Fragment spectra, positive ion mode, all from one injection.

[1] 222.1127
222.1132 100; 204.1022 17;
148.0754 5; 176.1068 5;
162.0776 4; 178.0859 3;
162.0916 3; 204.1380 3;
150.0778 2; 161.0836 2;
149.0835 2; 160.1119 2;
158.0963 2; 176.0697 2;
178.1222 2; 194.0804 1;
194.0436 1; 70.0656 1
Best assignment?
Ion C12H16NO3+, likely [M+H]+ of C12H15NO3; structure open. Estimated probability 0.70. Retention 0.5 min.
Fragment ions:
  70.0656: C4H8N+
  148.0754: C9H10NO+
  149.0835: C9H11NO+•
  158.0963: C11H12N+
  160.1119: C11H14N+
  161.0836: C10H11NO+•
  162.0916: C10H12NO+
  176.0697: C10H10NO2+
  176.1068: C11H14NO+
  178.0859: C10H12NO2+
  178.1222: C11H16NO+
  194.0804: C10H12NO3+
  204.1022: C12H14NO2+
  222.1132: precursor

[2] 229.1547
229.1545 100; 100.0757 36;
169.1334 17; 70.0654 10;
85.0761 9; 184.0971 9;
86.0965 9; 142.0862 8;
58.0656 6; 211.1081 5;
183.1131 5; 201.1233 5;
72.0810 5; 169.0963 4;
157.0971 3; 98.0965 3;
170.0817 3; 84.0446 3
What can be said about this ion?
Ion formula probably C11H21N2O3+. Estimated probability 0.69. Retention 0.5 min.
Fragment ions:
  58.0656: C3H8N+
  70.0654: C4H8N+
  72.0810: C4H10N+
  84.0446: C4H6NO+
  85.0761: C4H9N2+
  86.0965: C5H12N+
  98.0965: C6H12N+
  100.0757: C5H10NO+
  142.0862: C7H12NO2+
  157.0971: C7H13N2O2+
  169.0963: C8H13N2O2+
  169.1334: C9H17N2O+
  170.0817: C8H12NO3+
  183.1131: C9H15N2O2+
  184.0971: C9H14NO3+
  201.1233: C9H17N2O3+
  229.1545: precursor

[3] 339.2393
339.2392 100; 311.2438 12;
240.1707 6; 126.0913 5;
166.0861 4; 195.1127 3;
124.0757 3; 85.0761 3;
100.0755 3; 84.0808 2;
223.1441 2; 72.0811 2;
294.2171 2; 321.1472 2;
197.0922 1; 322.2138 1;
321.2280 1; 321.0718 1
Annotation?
Ion C17H31N4O3+, likely [M+H]+ of C17H30N4O3; structure open. Estimated probability 0.91. Retention 0.5 min.
Fragment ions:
  72.0811: C4H10N+
  84.0808: C5H10N+
  85.0761: C4H9N2+
  100.0755: C5H10NO+
  124.0757: C7H10NO+
  126.0913: C7H12NO+
  166.0861: C9H12NO2+
  195.1127: C10H15N2O2+
  197.0922: C9H13N2O3+
  223.1441: C12H19N2O2+
  240.1707: C12H22N3O2+
  294.2171: C16H28N3O2+
  311.2438: C16H31N4O2+
  321.2280: C17H29N4O2+
  339.2392: precursor
Ranked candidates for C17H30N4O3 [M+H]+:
  CN1C(CCC(=O)N2CCCC2)CNC(=O)C2C1CCN2CCO (in silico), p=14%
  none of these, p=86%

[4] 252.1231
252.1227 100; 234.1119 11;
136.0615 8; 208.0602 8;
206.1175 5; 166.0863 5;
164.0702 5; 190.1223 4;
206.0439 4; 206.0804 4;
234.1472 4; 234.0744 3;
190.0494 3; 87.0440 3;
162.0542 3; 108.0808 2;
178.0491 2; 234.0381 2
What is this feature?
The ion is C13H18NO4+. Estimated probability 0.96. Retention 0.5 min.
Fragment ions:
  87.0440: C4H7O2+
  108.0808: C7H10N+
  162.0542: C9H8NO2+
  164.0702: C9H10NO2+
  166.0863: C9H12NO2+
  178.0491: C9H8NO3+
  190.0494: C10H8NO3+
  190.1223: C12H16NO+
  206.0804: C11H12NO3+
  206.1175: C12H16NO2+
  208.0602: C10H10NO4+
  234.1119: C13H16NO3+
  252.1227: precursor

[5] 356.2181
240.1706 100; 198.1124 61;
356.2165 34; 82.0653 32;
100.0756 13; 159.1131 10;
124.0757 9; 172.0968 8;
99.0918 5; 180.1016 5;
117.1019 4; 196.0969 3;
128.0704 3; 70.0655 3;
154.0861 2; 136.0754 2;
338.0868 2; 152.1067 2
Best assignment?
Ion formula probably C17H30N3O5+. Estimated probability 0.57. Retention 0.6 min.
Fragment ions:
  82.0653: C5H8N+
  99.0918: C5H11N2+
  100.0756: C5H10NO+
  117.1019: C5H13N2O+
  124.0757: C7H10NO+
  172.0968: C8H14NO3+
  180.1016: C10H14NO2+
  198.1124: C10H16NO3+
  240.1706: C12H22N3O2+
  356.2165: precursor

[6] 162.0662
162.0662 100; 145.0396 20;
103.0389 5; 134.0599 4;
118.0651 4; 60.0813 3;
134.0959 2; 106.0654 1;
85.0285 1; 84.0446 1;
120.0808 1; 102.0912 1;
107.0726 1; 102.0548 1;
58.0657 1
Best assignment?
Ion C8H8N3O+, likely [M+H]+ of C8H7N3O; structure open. Estimated probability 0.93. Retention 0.6 min.
Fragment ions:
  84.0446: C4H6NO+
  106.0654: C7H8N+
  145.0396: C8H5N2O+
  162.0662: precursor
Ranked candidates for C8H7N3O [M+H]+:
  2-Amino-3H-quinazolin-4-one, Nc1nc2ccccc2c(=O)[nH]1, p=36%
  none of these, p=64%

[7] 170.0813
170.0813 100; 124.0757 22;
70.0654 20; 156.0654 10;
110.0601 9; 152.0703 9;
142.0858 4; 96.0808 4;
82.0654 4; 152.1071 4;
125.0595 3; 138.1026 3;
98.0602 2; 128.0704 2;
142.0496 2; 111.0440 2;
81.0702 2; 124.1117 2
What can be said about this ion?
The ion is C8H12NO3+. Estimated probability 1.00. Retention 0.7 min.
Fragment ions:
  70.0654: C4H8N+
  81.0702: C6H9+
  82.0654: C5H8N+
  96.0808: C6H10N+
  98.0602: C5H8NO+
  110.0601: C6H8NO+
  111.0440: C6H7O2+
  124.0757: C7H10NO+
  125.0595: C7H9O2+
  128.0704: C6H10NO2+
  142.0496: C6H8NO3+
  142.0858: C7H12NO2+
  152.0703: C8H10NO2+
  156.0654: C7H10NO3+
  170.0813: precursor

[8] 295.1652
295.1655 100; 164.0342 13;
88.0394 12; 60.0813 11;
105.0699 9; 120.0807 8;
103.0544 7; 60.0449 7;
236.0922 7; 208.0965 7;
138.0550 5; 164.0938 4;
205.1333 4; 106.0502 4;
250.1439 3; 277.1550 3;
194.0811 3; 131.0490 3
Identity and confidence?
The ion is C15H23N2O4+. Estimated probability 0.96. Retention 0.7 min.
Fragment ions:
  60.0449: C2H6NO+
  60.0813: C3H10N+
  88.0394: C3H6NO2+
  103.0544: C8H7+
  105.0699: C8H9+
  106.0502: C3H8NO3+
  120.0807: C8H10N+
  131.0490: C9H7O+
  138.0550: C7H8NO2+
  164.0342: C8H6NO3+
  164.0938: C9H12N2O+•
  194.0811: C10H12NO3+
  205.1333: C12H17N2O+
  208.0965: C11H14NO3+
  236.0922: C12H14NO4+
  250.1439: C14H20NO3+
  277.1550: C15H21N2O3+
  295.1655: precursor

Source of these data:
Source given for the study: environmental samples
MS platform: Q Exactive
Study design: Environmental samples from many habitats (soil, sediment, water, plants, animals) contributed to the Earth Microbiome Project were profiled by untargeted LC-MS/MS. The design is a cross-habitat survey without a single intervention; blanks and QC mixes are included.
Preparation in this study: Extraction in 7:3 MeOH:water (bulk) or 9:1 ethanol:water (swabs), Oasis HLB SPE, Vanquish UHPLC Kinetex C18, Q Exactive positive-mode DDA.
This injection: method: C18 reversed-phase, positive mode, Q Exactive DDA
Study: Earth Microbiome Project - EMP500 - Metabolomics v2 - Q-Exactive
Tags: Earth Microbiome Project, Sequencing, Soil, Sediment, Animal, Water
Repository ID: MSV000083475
